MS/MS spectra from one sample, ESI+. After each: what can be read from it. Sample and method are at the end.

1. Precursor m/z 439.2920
326.2077,1.000 (C16H28N3O4+ (loss of C6H11NO))
183.1493,0.533 (C10H19N2O+)
211.1443,0.532 (C11H19N2O2+)
229.1549,0.420 (C11H21N2O3+)
327.2111,0.113
439.2918,0.072 (precursor)
126.0550,0.061 (C6H8NO2+)
Annotation: C22H39N4O5+; most likely C22H38N4O5 as [M+H]+. No structure assigned. Likely class: Polypeptides. RT 2.8 min.
Chance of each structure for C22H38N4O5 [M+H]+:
0.09 CC(C)CC(N)C(=O)N1CCCC1C(=O)N1CCCC1C(=O)NC(CC(C)C)C(=O)O
0.07 CCC(C)C(N)C(=O)N1CCCC1C(=O)N1CCCC1C(=O)NC(CC(C)C)C(=O)O (in silico)
0.04 CCC(C)C(NC(=O)C1CCCN1C(=O)C1CCCN1C(=O)C(N)CC(C)C)C(=O)O (in silico)
0.04 CCC(C)C(N)C(=O)N1CCCC1C(=O)N1CCCC1C(=O)NC(C(=O)O)C(C)CC (in silico)
0.76 not listed

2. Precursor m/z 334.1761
334.1766,1.000 (precursor)
178.0865,0.877 (C10H12NO2+ (loss of C7H12N2O2))
132.0810,0.360 (C9H10N+)
157.0975,0.199 (C7H13N2O2+ (loss of C10H11NO2))
306.1818,0.167 (C16H24N3O3+ (loss of CO))
278.1559,0.142
120.0810,0.141
254.1613,0.124
130.0865,0.107 (C6H12NO2+)
116.0709,0.100 (C5H10NO2+)
129.1023,0.084
303.1450,0.055
110.0713,0.054 (C5H8N3+)
179.0899,0.052
132.1021,0.050 (C6H14NO2+)
270.1700,0.046
287.1397,0.045 (C16H19N2O3+ (loss of CH5NO))
128.0707,0.040 (C6H10NO2+)
269.1284,0.038 (C16H17N2O2+ (loss of CH7NO2))
130.0653,0.036 (C9H8N+)
Annotation: Tentative composition C17H24N3O4+. RT 2.9 min.

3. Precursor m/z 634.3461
211.1444,1.000 (C11H19N2O2+)
183.1495,0.736 (C10H19N2O+)
340.1872,0.561 (C16H26N3O5+)
521.2612,0.496 (C25H37N4O8+ (loss of C6H11NO))
293.1136,0.410 (C14H17N2O5+)
453.2714,0.270 (C22H37N4O6+ (loss of C9H11NO3))
634.3460,0.250 (precursor)
243.1343,0.234 (C11H19N2O4+)
324.2287,0.156 (C17H30N3O3+)
311.1242,0.140 (C14H19N2O6+)
215.1395,0.110 (C10H19N2O3+)
522.2643,0.082
425.2766,0.076 (C21H37N4O5+)
212.1480,0.068
247.1081,0.050 (C13H15N2O3+)
503.2517,0.049
184.1529,0.045
341.1907,0.043
454.2754,0.042
306.2180,0.040 (C17H28N3O2+)
Annotation: C31H48N5O9+; most likely C31H47N5O9 as [M+H]+. No structure assigned. Likely class: Polypeptides. RT 2.9 min.

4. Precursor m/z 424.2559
247.1556,1.000 (C13H19N4O+ (loss of C7H15NO4))
275.1505,0.514 (C14H19N4O2+ (loss of C6H15NO3))
269.1611,0.502 (C12H21N4O3+ (loss of C8H13NO2))
219.1607,0.469 (C12H19N4+)
110.0714,0.255 (C5H8N3+)
293.1610,0.247 (C14H21N4O3+ (loss of C6H13NO2))
406.2453,0.205 (C20H32N5O4+ (loss of H2O))
251.1505,0.139 (C12H19N4O2+ (loss of C8H15NO3))
234.1240,0.134 (C12H16N3O2+ (loss of C8H18N2O3))
166.0613,0.102 (C7H8N3O2+)
265.1661,0.100 (C13H21N4O2+ (loss of C7H13NO3))
248.1594,0.079
128.1071,0.076 (C7H14NO+)
231.1607,0.073 (C13H19N4+ (loss of C7H15NO5))
249.1714,0.052 (C13H21N4O+ (loss of C7H13NO4))
202.1340,0.049 (C12H16N3+)
156.0769,0.045 (C6H10N3O2+)
155.1180,0.045 (C8H15N2O+)
276.1545,0.044
347.2084,0.042 (C18H27N4O3+ (loss of C2H7NO2))
Annotation: C20H34N5O5+; most likely C20H33N5O5 as [M+H]+. No structure assigned. Likely class: Polypeptides. RT 3.0 min.

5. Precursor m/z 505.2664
392.1821,1.000 (C19H26N3O6+ (loss of C6H11NO))
227.1030,0.849 (C10H15N2O4+)
277.1188,0.293 (C14H17N2O4+)
211.1444,0.262 (C11H19N2O2+)
183.1494,0.244 (C10H19N2O+)
199.1080,0.241 (C9H15N2O3+)
229.1551,0.213 (C11H21N2O3+)
505.2668,0.208 (precursor)
393.1855,0.162
340.1870,0.126 (C16H26N3O5+ (loss of C9H11NO2))
120.0809,0.118
126.0550,0.084 (C6H8NO2+)
166.0865,0.083 (C9H12NO2+)
129.1024,0.073
295.1293,0.071 (C14H19N2O5+)
231.1131,0.070 (C13H15N2O2+)
263.1394,0.070 (C14H19N2O3+)
288.1709,0.069 (C16H22N3O2+)
277.1666,0.067 (C14H21N4O2+)
102.0551,0.059 (C4H8NO2+)
374.1712,0.059 (C19H24N3O5+ (loss of C6H13NO2))
228.1066,0.057
Annotation: C25H37N4O7+; most likely C25H36N4O7 as [M+H]+. No structure assigned. RT 3.0 min.

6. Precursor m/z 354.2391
167.1545,1.000 (C10H19N2+ (loss of C8H13NO4))
223.1443,0.826 (C12H19N2O2+ (loss of C6H13NO2))
195.1494,0.626 (C11H19N2O+ (loss of C7H13NO3))
257.1862,0.362 (C13H25N2O3+ (loss of C5H7NO))
354.2390,0.232 (precursor)
201.1235,0.104 (C9H17N2O3+ (loss of C9H15NO))
168.1577,0.065
224.1478,0.062
Annotation: C18H32N3O4+; most likely C18H31N3O4 as [M+H]+. No structure assigned. Likely class: Carboxylic acids and derivatives. RT 3.0 min.

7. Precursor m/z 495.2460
231.0979,1.000 (C9H15N2O5+)
265.1551,0.461 (C14H21N2O3+)
203.1029,0.411 (C8H15N2O4+)
166.0865,0.267 (C9H12NO2+)
136.0759,0.110 (C8H10NO+)
120.0809,0.089
330.1664,0.060 (C14H24N3O6+ (loss of C9H11NO2))
232.1018,0.051
168.0658,0.051 (C8H10NO3+)
140.0708,0.050 (C7H10NO2+)
185.0923,0.049 (C8H13N2O3+)
266.1591,0.047
129.1024,0.043
Annotation: C23H35N4O8+; most likely C23H34N4O8 as [M+H]+. No structure assigned. RT 3.1 min.
Chance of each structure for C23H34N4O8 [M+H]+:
0.17 CC(C)C(NC(=O)C(CCC(=O)O)NC(=O)C(N)C(C)O)C(=O)NC(Cc1ccccc1)C(=O)O (in silico)
0.83 not listed

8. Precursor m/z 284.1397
130.0653,1.000 (C9H8N+ indolylmethyl (quinolinium))
284.1397,0.283 (precursor)
170.0602,0.129 (C11H8NO+ (loss of C5H10N2O))
132.0809,0.090 (C9H10N+ (*Cc1c[nH]c2ccccc12))
131.0686,0.053
126.0915,0.043
Annotation: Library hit: cyclo(L-Trp-L-Pro); C16H17N3O2; [M+H]+; O=C1NC(Cc2c[nH]c3ccccc23)C(=O)N2CCCC12. Compound class: Carboxylic acids and derivatives. RT 3.1 min.

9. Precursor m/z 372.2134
213.1236,1.000 (C10H17N2O3+ (loss of C7H13NO3))
326.2079,0.415 (C16H28N3O4+ (loss of CH2O2))
215.1394,0.398 (C10H19N2O3+ (loss of C7H11NO3))
241.1185,0.389 (C11H17N2O4+ (loss of C6H13NO2))
169.1337,0.284 (C9H17N2O+)
185.1287,0.226 (C9H17N2O2+ (loss of C8H13NO4))
156.1022,0.217 (C8H14NO2+)
120.0809,0.198
197.1285,0.175 (C10H17N2O2+ (loss of C7H13NO4))
259.1292,0.143 (C11H19N2O5+ (loss of C6H11NO))
132.1021,0.134 (C6H14NO2+)
225.1237,0.099 (C11H17N2O3+ (loss of C6H13NO3))
179.1180,0.087 (C10H15N2O+ (loss of C7H15NO5))
143.1180,0.070 (C7H15N2O+)
214.1270,0.069
163.0868,0.067 (C9H11N2O+)
112.1122,0.067 (C7H14N+)
189.1235,0.062 (C8H17N2O3+ (loss of C9H13NO3))
229.1550,0.053 (C11H21N2O3+ (loss of C6H9NO3))
136.0757,0.052 (C8H10NO+)
207.1129,0.044 (C11H15N2O2+ (loss of C6H15NO4))
129.1023,0.044
Annotation: C17H30N3O6+; most likely C17H29N3O6 as [M+H]+. No structure assigned. Likely class: Carboxylic acids and derivatives. RT 3.1 min.

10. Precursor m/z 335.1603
289.1549,1.000 (C16H21N2O3+ (loss of CH2O2))
215.1546,0.242 (C14H19N2+ (loss of C3H4O5))
261.1600,0.143 (C15H21N2O2+ (loss of C2H2O3))
290.1584,0.100
144.0809,0.097 (C10H10N+ (loss of C7H13NO5))
335.1609,0.073 (precursor)
243.1494,0.046 (C15H19N2O+ (loss of C2H4O4))
217.1702,0.045 (C14H21N2+ (loss of C3H2O5))
Annotation: C17H23N2O5+; most likely C17H22N2O5 as [M+H]+. No structure assigned. Likely class: Carboxylic acids and derivatives. RT 3.1 min.

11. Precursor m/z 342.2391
229.1550,1.000 (C11H21N2O3+ (loss of C6H11NO))
183.1494,0.139 (C10H19N2O+ (loss of C7H13NO3))
211.1443,0.103 (C11H19N2O2+ (loss of C6H13NO2))
342.2390,0.098 (precursor)
230.1586,0.070
Annotation: [M+H]+ of C17H31N3O4: diprotin A, CCC(C)C(N)C(=O)N1CCCC1C(=O)NC(C(=O)O)C(C)CC, or an isomer much like it. Likely class: Carboxylic acids and derivatives. RT 3.2 min.
Chance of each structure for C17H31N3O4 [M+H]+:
0.20 diprotin A, CCC(C)C(N)C(=O)N1CCCC1C(=O)NC(C(=O)O)C(C)CC
0.07 Leu-Pro-Ile, CCC(C)C(NC(=O)C1CCCN1C(=O)C(N)CC(C)C)C(=O)O
0.06 Ile-Pro-Leu, CCC(C)C(N)C(=O)N1CCCC1C(=O)NC(CC(C)C)C(=O)O
0.05 Leu-Pro-Leu, CC(C)CC(N)C(=O)N1CCCC1C(=O)NC(CC(C)C)C(=O)O
0.62 not listed

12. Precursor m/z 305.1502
112.0758,1.000 (C6H10NO+ (loss of C10H11NO3))
140.0707,0.640 (C7H10NO2+ (loss of C9H11NO2))
116.0707,0.136 (C5H10NO2+ (loss of C11H11NO2))
Annotation: C16H21N2O4+; most likely C16H20N2O4 as [M+H]+. No structure assigned. Likely class: Carboxylic acids and derivatives. RT 3.2 min.
Chance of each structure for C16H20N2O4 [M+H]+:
0.28 CC(=O)N1CCCC1C(=O)NC(Cc1ccccc1)C(=O)O
0.06 CC(=O)NC(Cc1ccccc1)C(=O)N1CCCC1C(=O)O
0.66 not listed

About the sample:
Sample origin: Bacillus sp. BK100
Mass spectrometer: Q Exactive
Run details: extract: methanol-water (1:1); material: culture supernatant; method: C18 reverse phase, positive mode, Q Exactive; strain: Bacillus sp. BK100; medium: R2A
Study: Populus trees 153 microbial isolates
Keywords: Populus tree, Plant-microbiome
